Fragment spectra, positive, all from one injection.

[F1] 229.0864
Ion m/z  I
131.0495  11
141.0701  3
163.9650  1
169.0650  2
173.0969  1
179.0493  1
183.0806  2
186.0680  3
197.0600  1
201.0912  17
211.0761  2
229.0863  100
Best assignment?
[M+H]+, C14H12O3, COc1cc(C=Cc2ccccc2)oc(=O)c1, Desmethoxyyangonin [level 2]. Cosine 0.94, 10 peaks. RT = 1706 s.
Annotated peaks: 229.0863 C14H13O3+ precursor; 211.0761 C14H11O2+ loss of H2O; 201.0912 C13H13O2+ loss of CO; 197.0600 C13H9O2+ loss of CH4O; 186.0680 C12H10O2+•; 183.0806 C13H11O+ loss of CH2O2; 179.0493 C13H7O+ loss of CH6O2; 173.0969 C12H13O+ loss of C2O2; 169.0650 C12H9O+ loss of C2H4O2; 141.0701 C11H9+ loss of C3H4O3; 131.0495 C9H7O+ loss of C5H6O2

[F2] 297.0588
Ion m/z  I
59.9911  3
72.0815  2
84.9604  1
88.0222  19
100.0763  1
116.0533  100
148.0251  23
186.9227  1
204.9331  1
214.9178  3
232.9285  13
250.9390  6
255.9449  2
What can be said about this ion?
[M+H]+, C10H20N2S4, CCN(CC)C(=S)SSC(=S)N(CC)CC, Disulfiram [level 2]. Compound class: Organic nitrogen compounds / Organonitrogen compounds. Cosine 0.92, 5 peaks. RT = 1708 s

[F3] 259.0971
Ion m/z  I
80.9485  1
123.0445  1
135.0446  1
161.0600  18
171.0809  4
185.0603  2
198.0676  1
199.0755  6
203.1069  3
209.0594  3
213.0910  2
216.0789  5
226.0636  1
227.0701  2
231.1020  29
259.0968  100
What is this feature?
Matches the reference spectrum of Yangonin. Formula C15H14O4, ion [M+H]+, structure COc1ccc(C=Cc2cc(OC)cc(=O)o2)cc1. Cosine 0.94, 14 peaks. RT = 1701 s.
Annotated peaks: 259.0968 C15H15O4+ precursor; 231.1020 C14H15O3+ loss of CO; 227.0701 C14H11O3+ loss of CH4O; 216.0789 C13H12O3+•; 213.0910 C14H13O2+ loss of CH2O2; 209.0594 C14H9O2+ loss of CH6O2; 203.1069 C13H15O2+ loss of C2O2; 199.0755 C13H11O2+ loss of C2H4O2; 185.0603 C12H9O2+ loss of C3H6O2; 171.0809 C12H11O+ loss of C3H4O3; 161.0600 C10H9O2+ loss of C5H6O2; 135.0446 C8H7O2+ loss of C7H8O2; 123.0445 C7H7O2+ loss of C8H8O2

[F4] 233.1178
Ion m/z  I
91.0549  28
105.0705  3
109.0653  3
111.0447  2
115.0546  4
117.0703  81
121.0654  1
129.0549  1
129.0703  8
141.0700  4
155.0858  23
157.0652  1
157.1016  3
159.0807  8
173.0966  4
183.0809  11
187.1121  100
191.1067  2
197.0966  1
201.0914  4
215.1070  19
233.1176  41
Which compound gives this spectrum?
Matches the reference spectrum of Dihydrokavain. Formula C14H16O3, ion [M+H]+, structure COC1=CC(=O)OC(CCc2ccccc2)C1. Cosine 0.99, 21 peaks. RT = 1702 s.
Annotated peaks: 233.1176 C14H17O3+ precursor; 215.1070 C14H15O2+ loss of H2O; 201.0914 C13H13O2+ loss of CH4O; 197.0966 C14H13O+ loss of 2 H2O; 191.1067 C12H15O2+ loss of C2H2O; 187.1121 C13H15O+ loss of CH2O2; 183.0809 C13H11O+ loss of CH6O2; 173.0966 C12H13O+ loss of C2H4O2; 159.0807 C11H11O+ loss of C3H6O2; 157.1016 C12H13+ loss of C2H4O3; 157.0652 C11H9O+ loss of C3H8O2; 155.0858 C12H11+ loss of C2H6O3; 141.0700 C11H9+ loss of C3H8O3; 129.0703 C10H9+ loss of C4H8O3; 121.0654 C8H9O+ loss of C6H8O2; 117.0703 C9H9+ loss of C5H8O3; 115.0546 C9H7+ loss of C5H10O3; 111.0447 C6H7O2+ loss of C8H10O; 109.0653 C7H9O+ loss of C7H8O2; 105.0705 C8H9+ loss of C6H8O3; 91.0549 C7H7+ benzyl/tropylium

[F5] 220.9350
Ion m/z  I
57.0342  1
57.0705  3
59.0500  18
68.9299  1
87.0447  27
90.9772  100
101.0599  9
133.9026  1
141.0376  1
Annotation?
No annotation. RT = 1710 s

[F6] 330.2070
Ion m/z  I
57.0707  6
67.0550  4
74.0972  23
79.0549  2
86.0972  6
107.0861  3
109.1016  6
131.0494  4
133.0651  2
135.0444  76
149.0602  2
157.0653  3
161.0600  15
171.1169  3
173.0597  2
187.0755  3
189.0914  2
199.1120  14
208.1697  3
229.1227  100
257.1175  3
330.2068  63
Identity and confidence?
Ion formula C20H28NO3+; adduct and structure open. Likely class: Benzodioxoles. (p = 1.00). RT = 1709 s.
Annotated peaks: 330.2068 C20H28NO3+ precursor; 229.1227 C15H17O2+ loss of C5H11NO; 199.1120 C14H15O+ loss of C6H13NO2; 161.0600 C10H9O2+ loss of C10H19NO; 135.0444 C8H7O2+ loss of C12H21NO; 131.0494 C9H7O+ loss of C11H21NO2; 109.1016 C8H13+; 86.0972 C5H12N+; 74.0972 C4H12N+; 57.0707 C4H9+

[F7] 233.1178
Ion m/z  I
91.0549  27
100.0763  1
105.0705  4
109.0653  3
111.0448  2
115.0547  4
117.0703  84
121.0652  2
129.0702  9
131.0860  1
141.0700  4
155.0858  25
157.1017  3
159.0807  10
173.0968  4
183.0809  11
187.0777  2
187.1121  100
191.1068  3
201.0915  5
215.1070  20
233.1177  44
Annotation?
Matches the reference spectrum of Dihydrokavain. Formula C14H16O3, ion [M+H]+, structure COC1=CC(=O)OC(CCc2ccccc2)C1. A positional isomer or stereoisomer could give the same spectrum. Compound class: Kavalactones. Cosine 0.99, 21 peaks. RT = 1708 s.
Annotated peaks: 233.1177 C14H17O3+ precursor; 215.1070 C14H15O2+ loss of H2O; 201.0915 C13H13O2+ loss of CH4O; 191.1068 C12H15O2+ loss of C2H2O; 187.1121 C13H15O+ loss of CH2O2; 183.0809 C13H11O+ loss of CH6O2; 173.0968 C12H13O+ loss of C2H4O2; 159.0807 C11H11O+ loss of C3H6O2; 157.1017 C12H13+ loss of C2H4O3; 155.0858 C12H11+ loss of C2H6O3; 141.0700 C11H9+ loss of C3H8O3; 131.0860 C10H11+ loss of C4H6O3; 129.0702 C10H9+ loss of C4H8O3; 121.0652 C8H9O+ loss of C6H8O2; 117.0703 C9H9+ loss of C5H8O3; 115.0547 C9H7+ loss of C5H10O3; 111.0448 C6H7O2+ loss of C8H10O; 109.0653 C7H9O+ loss of C7H8O2; 105.0705 C8H9+ loss of C6H8O3; 91.0549 C7H7+ benzyl/tropylium

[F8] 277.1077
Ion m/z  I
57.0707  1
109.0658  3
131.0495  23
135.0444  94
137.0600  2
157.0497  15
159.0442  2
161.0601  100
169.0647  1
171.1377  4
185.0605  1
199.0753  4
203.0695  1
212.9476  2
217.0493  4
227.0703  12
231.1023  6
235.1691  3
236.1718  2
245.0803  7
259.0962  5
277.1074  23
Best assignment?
Neutral formula C15H16O5 ([M+H]+); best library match 7,8-dihydromethysticin, SMILES COC1=CC(=O)OC(CCc2ccc3c(c2)OCO3)C1. Class: Phenylpropanoids and polyketides > Kavalactones. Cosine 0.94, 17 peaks. RT = 1718 s.
Annotated peaks: 277.1074 C15H17O5+ precursor; 259.0962 C15H15O4+ loss of H2O; 245.0803 C14H13O4+ loss of CH4O; 231.1023 C14H15O3+ loss of CH2O2; 227.0703 C14H11O3+ loss of CH6O2; 217.0493 C12H9O4+ loss of C3H8O; 199.0753 C13H11O2+ loss of C2H6O3; 185.0605 C12H9O2+ loss of C3H8O3; 169.0647 C12H9O+ loss of C3H8O4; 161.0601 C10H9O2+ loss of C5H8O3; 159.0442 C10H7O2+ loss of C5H10O3; 137.0600 C8H9O2+ loss of C7H8O3; 135.0444 C8H7O2+ methylenedioxybenzyl or methoxybenzoyl; 131.0495 C9H7O+ loss of C6H10O4; 109.0658 C7H9O+ loss of C8H8O4

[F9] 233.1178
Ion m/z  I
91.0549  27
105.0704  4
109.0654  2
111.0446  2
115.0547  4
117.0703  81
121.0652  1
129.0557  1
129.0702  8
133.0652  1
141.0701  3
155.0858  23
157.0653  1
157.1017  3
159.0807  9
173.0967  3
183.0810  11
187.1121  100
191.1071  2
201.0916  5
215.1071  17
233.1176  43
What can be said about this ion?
C14H16O3, seen as [M+H]+. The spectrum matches Dihydrokavain, COC1=CC(=O)OC(CCc2ccccc2)C1 (MSI level 2). (Kavalactones). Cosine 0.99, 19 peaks. RT = 1713 s.
Annotated peaks: 233.1176 C14H17O3+ precursor; 215.1071 C14H15O2+ loss of H2O; 201.0916 C13H13O2+ loss of CH4O; 191.1071 C12H15O2+ loss of C2H2O; 187.1121 C13H15O+ loss of CH2O2; 183.0810 C13H11O+ loss of CH6O2; 173.0967 C12H13O+ loss of C2H4O2; 159.0807 C11H11O+ loss of C3H6O2; 157.1017 C12H13+ loss of C2H4O3; 157.0653 C11H9O+ loss of C3H8O2; 155.0858 C12H11+ loss of C2H6O3; 141.0701 C11H9+ loss of C3H8O3; 133.0652 C9H9O+ loss of C5H8O2; 129.0702 C10H9+ loss of C4H8O3; 121.0652 C8H9O+ loss of C6H8O2; 117.0703 C9H9+ loss of C5H8O3; 115.0547 C9H7+ loss of C5H10O3; 111.0446 C6H7O2+ loss of C8H10O; 109.0654 C7H9O+ loss of C7H8O2; 105.0704 C8H9+ loss of C6H8O3; 91.0549 C7H7+ benzyl/tropylium

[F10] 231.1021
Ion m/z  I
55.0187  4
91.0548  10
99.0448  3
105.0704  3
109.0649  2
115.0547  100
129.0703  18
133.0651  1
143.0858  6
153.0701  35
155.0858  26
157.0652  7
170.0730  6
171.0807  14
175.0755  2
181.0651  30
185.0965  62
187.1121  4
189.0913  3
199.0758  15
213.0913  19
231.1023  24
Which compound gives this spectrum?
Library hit: Kawain; C14H14O3; [M+H]+; c1(C=CC2CC(OC)=CC(=O)O2)ccccc1. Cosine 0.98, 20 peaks. RT = 1703 s.
Annotated peaks: 231.1023 C14H15O3+ precursor; 213.0913 C14H13O2+ loss of H2O; 199.0758 C13H11O2+ loss of CH4O; 189.0913 C12H13O2+ loss of C2H2O; 187.1121 C13H15O+ loss of CO2; 185.0965 C13H13O+ loss of CH2O2; 181.0651 C13H9O+ loss of CH6O2; 171.0807 C12H11O+ loss of C2H4O2; 157.0652 C11H9O+ loss of C3H6O2; 155.0858 C12H11+ loss of C2H4O3; 153.0701 C12H9+ loss of C2H6O3; 143.0858 C11H11+ loss of C3H4O3; 133.0651 C9H9O+ loss of C5H6O2; 129.0703 C10H9+ loss of C4H6O3; 115.0547 C9H7+ loss of C5H8O3; 109.0649 C7H9O+ loss of C7H6O2; 99.0448 C5H7O2+ loss of C9H8O; 91.0548 C7H7+ benzyl/tropylium; 55.0187 C3H3O+ loss of C11H12O2

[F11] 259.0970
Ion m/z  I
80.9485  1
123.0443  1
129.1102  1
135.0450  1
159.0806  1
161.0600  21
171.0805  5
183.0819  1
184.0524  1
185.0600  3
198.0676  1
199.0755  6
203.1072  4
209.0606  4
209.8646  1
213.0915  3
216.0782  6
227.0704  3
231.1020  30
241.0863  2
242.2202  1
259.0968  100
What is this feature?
C15H14O4, seen as [M+H]+. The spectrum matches Yangonin, COc1ccc(C=Cc2cc(OC)cc(=O)o2)cc1 (MSI level 2). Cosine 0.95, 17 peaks. RT = 1713 s.
Annotated peaks: 259.0968 C15H15O4+ precursor; 241.0863 C15H13O3+ loss of H2O; 231.1020 C14H15O3+ loss of CO; 227.0704 C14H11O3+ loss of CH4O; 216.0782 C13H12O3+•; 213.0915 C14H13O2+ loss of CH2O2; 209.0606 C14H9O2+ loss of CH6O2; 203.1072 C13H15O2+ loss of C2O2; 199.0755 C13H11O2+ loss of C2H4O2; 185.0600 C12H9O2+ loss of C3H6O2; 171.0805 C12H11O+ loss of C3H4O3; 161.0600 C10H9O2+ loss of C5H6O2; 159.0806 C11H11O+ loss of C4H4O3; 135.0450 C8H7O2+ loss of C7H8O2; 123.0443 C7H7O2+ loss of C8H8O2

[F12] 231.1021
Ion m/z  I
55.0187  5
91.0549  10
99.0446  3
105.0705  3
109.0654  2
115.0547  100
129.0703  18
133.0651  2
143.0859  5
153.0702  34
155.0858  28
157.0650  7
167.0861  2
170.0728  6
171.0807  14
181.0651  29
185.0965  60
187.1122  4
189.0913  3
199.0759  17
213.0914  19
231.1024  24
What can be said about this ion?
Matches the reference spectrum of Kawain. Formula C14H14O3, ion [M+H]+, structure COC1=CC(=O)OC(C=Cc2ccccc2)C1. Possibly an in-source product of F11. RT = 1714 s.
Annotated peaks: 231.1024 C14H15O3+ precursor; 213.0914 C14H13O2+ loss of H2O; 199.0759 C13H11O2+ loss of CH4O; 189.0913 C12H13O2+ loss of C2H2O; 187.1122 C13H15O+ loss of CO2; 185.0965 C13H13O+ loss of CH2O2; 181.0651 C13H9O+ loss of CH6O2; 171.0807 C12H11O+ loss of C2H4O2; 167.0861 C13H11+ loss of CH2O2 + H2O; 157.0650 C11H9O+ loss of C3H6O2; 155.0858 C12H11+ loss of C2H4O3; 153.0702 C12H9+ loss of C2H6O3; 143.0859 C11H11+ loss of C3H4O3; 133.0651 C9H9O+ loss of C5H6O2; 129.0703 C10H9+ loss of C4H6O3; 115.0547 C9H7+ loss of C5H8O3; 109.0654 C7H9O+ loss of C7H6O2; 99.0446 C5H7O2+ loss of C9H8O; 91.0549 C7H7+ benzyl/tropylium; 55.0187 C3H3O+ loss of C11H12O2

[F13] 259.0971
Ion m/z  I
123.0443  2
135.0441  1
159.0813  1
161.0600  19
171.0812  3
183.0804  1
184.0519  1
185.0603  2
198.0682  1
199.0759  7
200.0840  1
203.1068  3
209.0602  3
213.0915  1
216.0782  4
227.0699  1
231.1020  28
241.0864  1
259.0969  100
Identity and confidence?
Level 2: Yangonin | C15H14O4 | [M+H]+ | c1(C=Cc2cc(OC)cc(=O)o2)ccc(OC)cc1 A positional isomer or stereoisomer could give the same spectrum. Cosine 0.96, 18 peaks. RT = 1707 s.
Annotated peaks: 259.0969 C15H15O4+ precursor; 241.0864 C15H13O3+ loss of H2O; 231.1020 C14H15O3+ loss of CO; 227.0699 C14H11O3+ loss of CH4O; 216.0782 C13H12O3+•; 213.0915 C14H13O2+ loss of CH2O2; 209.0602 C14H9O2+ loss of CH6O2; 203.1068 C13H15O2+ loss of C2O2; 199.0759 C13H11O2+ loss of C2H4O2; 185.0603 C12H9O2+ loss of C3H6O2; 183.0804 C13H11O+ loss of C2H4O3; 171.0812 C12H11O+ loss of C3H4O3; 161.0600 C10H9O2+ loss of C5H6O2; 159.0813 C11H11O+ loss of C4H4O3; 135.0441 C8H7O2+ loss of C7H8O2; 123.0443 C7H7O2+ loss of C8H8O2

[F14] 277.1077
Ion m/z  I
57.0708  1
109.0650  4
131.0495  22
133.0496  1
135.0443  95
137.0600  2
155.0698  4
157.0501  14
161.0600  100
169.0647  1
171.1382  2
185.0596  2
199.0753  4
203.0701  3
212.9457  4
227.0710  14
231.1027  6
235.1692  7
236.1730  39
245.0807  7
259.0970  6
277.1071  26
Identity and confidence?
[M+H]+ of 7,8-dihydromethysticin (C15H16O5); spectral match. COC1=CC(=O)OC(CCc2ccc3c(c2)OCO3)C1. Class: Phenylpropanoids and polyketides > Kavalactones. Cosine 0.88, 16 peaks. RT = 1705 s.
Annotated peaks: 277.1071 C15H17O5+ precursor; 259.0970 C15H15O4+ loss of H2O; 245.0807 C14H13O4+ loss of CH4O; 231.1027 C14H15O3+ loss of CH2O2; 227.0710 C14H11O3+ loss of CH6O2; 203.0701 C12H11O3+ loss of C3H6O2; 199.0753 C13H11O2+ loss of C2H6O3; 185.0596 C12H9O2+ loss of C3H8O3; 169.0647 C12H9O+ loss of C3H8O4; 161.0600 C10H9O2+ loss of C5H8O3; 155.0698 C8H11O3+ loss of C7H6O2; 137.0600 C8H9O2+ loss of C7H8O3; 135.0443 C8H7O2+ methylenedioxybenzyl or methoxybenzoyl; 131.0495 C9H7O+ loss of C6H10O4; 109.0650 C7H9O+ loss of C8H8O4

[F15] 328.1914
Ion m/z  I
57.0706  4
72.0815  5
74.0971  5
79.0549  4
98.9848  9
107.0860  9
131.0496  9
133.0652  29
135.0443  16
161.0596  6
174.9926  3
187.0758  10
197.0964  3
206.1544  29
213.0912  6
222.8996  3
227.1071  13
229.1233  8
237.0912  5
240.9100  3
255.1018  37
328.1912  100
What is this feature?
Ion formula C20H26NO3+; adduct and structure open. Likely class: Benzodioxoles. (p = 1.00). RT = 1711 s.
Annotated peaks: 328.1912 C20H26NO3+ precursor; 255.1018 C16H15O3+ loss of C4H11N; 229.1233 C15H17O2+ loss of C5H9NO; 227.1071 C15H15O2+ loss of C5H11NO; 213.0912 C14H13O2+ loss of C6H13NO; 206.1544 C13H20NO+ loss of C7H6O2; 197.0964 C14H13O+ loss of C6H13NO2; 187.0758 C12H11O2+ loss of C8H15NO; 161.0596 C10H9O2+ loss of C10H17NO; 135.0443 C8H7O2+ loss of C12H19NO; 133.0652 C9H9O+ loss of C11H17NO2; 131.0496 C9H7O+ loss of C11H19NO2; 107.0860 C8H11+; 79.0549 C6H7+; 74.0971 C4H12N+; 72.0815 C4H10N+; 57.0706 C4H9+

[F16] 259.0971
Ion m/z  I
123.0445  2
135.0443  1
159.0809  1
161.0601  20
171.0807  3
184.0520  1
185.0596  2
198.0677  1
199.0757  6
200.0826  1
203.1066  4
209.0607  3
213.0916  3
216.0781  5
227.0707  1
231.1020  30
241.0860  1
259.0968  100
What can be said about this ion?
Putatively Yangonin (C15H14O4, [M+H]+): COc1ccc(C=Cc2cc(OC)cc(=O)o2)cc1 Regioisomers cannot be ruled out by MS2. Compound class: Kavalactones. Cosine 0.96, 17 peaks. RT = 1719 s.
Annotated peaks: 259.0968 C15H15O4+ precursor; 241.0860 C15H13O3+ loss of H2O; 231.1020 C14H15O3+ loss of CO; 227.0707 C14H11O3+ loss of CH4O; 216.0781 C13H12O3+•; 213.0916 C14H13O2+ loss of CH2O2; 209.0607 C14H9O2+ loss of CH6O2; 203.1066 C13H15O2+ loss of C2O2; 199.0757 C13H11O2+ loss of C2H4O2; 185.0596 C12H9O2+ loss of C3H6O2; 171.0807 C12H11O+ loss of C3H4O3; 161.0601 C10H9O2+ loss of C5H6O2; 159.0809 C11H11O+ loss of C4H4O3; 135.0443 C8H7O2+ loss of C7H8O2; 123.0445 C7H7O2+ loss of C8H8O2

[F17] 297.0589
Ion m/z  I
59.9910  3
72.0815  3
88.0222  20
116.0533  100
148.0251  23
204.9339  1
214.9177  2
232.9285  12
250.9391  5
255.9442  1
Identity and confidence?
Disulfiram, C10H20N2S4, [M+H]+, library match (level 2). SMILES CCN(CC)C(=S)SSC(=S)N(CC)CC A positional isomer or stereoisomer could give the same spectrum. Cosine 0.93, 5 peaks. RT = 1702 s

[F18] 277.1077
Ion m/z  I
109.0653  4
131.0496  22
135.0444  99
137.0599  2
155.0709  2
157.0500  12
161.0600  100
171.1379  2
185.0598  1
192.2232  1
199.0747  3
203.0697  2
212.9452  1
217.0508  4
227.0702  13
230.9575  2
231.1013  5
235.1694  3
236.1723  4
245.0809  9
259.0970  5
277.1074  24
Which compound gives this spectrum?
Putatively 7,8-dihydromethysticin (C15H16O5, [M+H]+): COC1=CC(=O)OC(CCc2ccc3c(c2)OCO3)C1 Isomers are not excluded. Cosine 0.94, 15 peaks. RT = 1712 s.
Annotated peaks: 277.1074 C15H17O5+ precursor; 259.0970 C15H15O4+ loss of H2O; 245.0809 C14H13O4+ loss of CH4O; 231.1013 C14H15O3+ loss of CH2O2; 227.0702 C14H11O3+ loss of CH6O2; 217.0508 C12H9O4+ loss of C3H8O; 203.0697 C12H11O3+ loss of C3H6O2; 185.0598 C12H9O2+ loss of C3H8O3; 161.0600 C10H9O2+ loss of C5H8O3; 155.0709 C8H11O3+ loss of C7H6O2; 137.0599 C8H9O2+ loss of C7H8O3; 135.0444 C8H7O2+ methylenedioxybenzyl or methoxybenzoyl; 131.0496 C9H7O+ loss of C6H10O4; 109.0653 C7H9O+ loss of C8H8O4

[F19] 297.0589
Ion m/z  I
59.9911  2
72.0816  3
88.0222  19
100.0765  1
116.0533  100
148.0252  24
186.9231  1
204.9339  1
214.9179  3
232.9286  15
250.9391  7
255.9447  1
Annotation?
[M+H]+ of Disulfiram (C10H20N2S4); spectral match. CCN(CC)C(=S)SSC(=S)N(CC)CC. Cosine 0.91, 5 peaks. RT = 1714 s

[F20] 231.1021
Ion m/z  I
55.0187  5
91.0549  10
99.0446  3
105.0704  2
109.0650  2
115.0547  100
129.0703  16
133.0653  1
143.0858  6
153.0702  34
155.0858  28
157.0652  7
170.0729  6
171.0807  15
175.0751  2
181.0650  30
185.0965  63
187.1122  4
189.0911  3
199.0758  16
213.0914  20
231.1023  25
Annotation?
Neutral formula C14H14O3 ([M+H]+); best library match Kawain, SMILES COC1=CC(=O)OC(C=Cc2ccccc2)C1. Compound class: Kavalactones. RT = 1708 s.
Annotated peaks: 231.1023 C14H15O3+ precursor; 213.0914 C14H13O2+ loss of H2O; 199.0758 C13H11O2+ loss of CH4O; 189.0911 C12H13O2+ loss of C2H2O; 187.1122 C13H15O+ loss of CO2; 185.0965 C13H13O+ loss of CH2O2; 181.0650 C13H9O+ loss of CH6O2; 175.0751 C11H11O2+ loss of C3H4O; 171.0807 C12H11O+ loss of C2H4O2; 157.0652 C11H9O+ loss of C3H6O2; 155.0858 C12H11+ loss of C2H4O3; 153.0702 C12H9+ loss of C2H6O3; 143.0858 C11H11+ loss of C3H4O3; 133.0653 C9H9O+ loss of C5H6O2; 129.0703 C10H9+ loss of C4H6O3; 115.0547 C9H7+ loss of C5H8O3; 109.0650 C7H9O+ loss of C7H6O2; 99.0446 C5H7O2+ loss of C9H8O; 91.0549 C7H7+ benzyl/tropylium; 55.0187 C3H3O+ loss of C11H12O2

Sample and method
Organism or sample type: Piper sarmentosum
Mass spectrometer: Q Exactive
Study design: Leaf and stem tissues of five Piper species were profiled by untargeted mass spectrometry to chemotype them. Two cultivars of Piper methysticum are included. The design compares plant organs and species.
Material: stem
Title: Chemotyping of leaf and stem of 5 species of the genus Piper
Tags: piper
Accession: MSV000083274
